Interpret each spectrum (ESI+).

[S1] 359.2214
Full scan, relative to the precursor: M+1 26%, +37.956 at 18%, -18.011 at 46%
67.054, 77
79.054, 89 = C6H7+
81.070, 135 = C6H9+
85.064, 100
91.054, 108 = C7H7+
93.070, 126 = C7H9+
95.085, 125 = C7H11+
105.070, 101 = C8H9+
117.070, 101 = C9H9+
129.071, 114 = C10H9+
131.086, 147 = C10H11+
133.101, 82 = C10H13+
135.080, 117
143.088, 102
145.102, 114 = C11H13+
155.085, 85 = C12H11+
157.102, 110 = C12H13+
159.082, 75
159.118, 97 = C12H15+
169.102, 102 = C13H13+
171.118, 122 = C13H15+
173.097, 74
181.102, 109 = C14H13+
183.115, 125
185.096, 80 = C13H13O+
185.134, 75
195.118, 90 = C15H15+
197.134, 79
207.118, 75
239.145, 80
287.201, 119
305.189, 182
313.219, 106
323.201, 430 = C22H27O2+ (2 H2O lost)
341.211, 692 = C22H29O3+ (H2O lost)
359.224, 999 = precursor
ID: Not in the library, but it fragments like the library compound (CC(CCC(=O)O)C1CCC2C3C(=O)CC4CC(=O)CCC4(C)C3CCC12C) offset by -30.0470 = -C2H6. So [M+H]+ of C22H30O4. The link is tentative. tR 627 s. CE 32.

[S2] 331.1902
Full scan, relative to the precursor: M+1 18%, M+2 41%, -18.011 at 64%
105.070, 91 = C8H9+
109.064, 73 = C7H9O+
117.070, 90 = C9H9+
123.080, 78 = C8H11O+
129.070, 109 = C10H9+
131.086, 97 = C10H11+
143.086, 137 = C11H11+
145.100, 87
155.086, 111 = C12H11+
157.102, 121 = C12H13+
159.081, 169 = C11H11O+
167.086, 77 = C13H11+
169.102, 136 = C13H13+
171.081, 241 = C12H11O+
173.097, 93 = C12H13O+
183.116, 72
185.096, 108 = C13H13O+
187.112, 118 = C13H15O+
193.101, 87
195.118, 108 = C15H15+
197.097, 73 = C14H13O+
199.112, 120 = C14H15O+
209.136, 75
211.112, 119 = C15H15O+
219.118, 98
229.123, 158 = C15H17O2+
235.149, 77 = C18H19+ (C2H8O4 lost)
237.127, 243 = C17H17O+ (C3H10O3 lost)
253.160, 88 = C18H21O+ (C2H6O3 lost)
255.140, 150
267.175, 91 = C19H23O+ (CH2O2 + H2O lost)
271.171, 100
277.156, 158
285.185, 80 = C19H25O2+ (CH2O2 lost)
295.168, 329
313.180, 999 = C20H25O3+ (H2O lost)
ID: Composition C20H27O4+; not identified further. tR 627 s. CE 32.

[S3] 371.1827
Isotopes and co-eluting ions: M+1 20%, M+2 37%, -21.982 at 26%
179.034, 5 = C9H7O4+
302.761, 6
353.171, 56 = C20H26NaO4+ (H2O lost)
371.182, 999 = precursor
ID: Composition C20H28NaO5+; not identified further. tR 626 s. CE 32.

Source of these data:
MS platform: Thermo Q Exactive HF-X Orbitrap
Run type: pooled QC
Sample: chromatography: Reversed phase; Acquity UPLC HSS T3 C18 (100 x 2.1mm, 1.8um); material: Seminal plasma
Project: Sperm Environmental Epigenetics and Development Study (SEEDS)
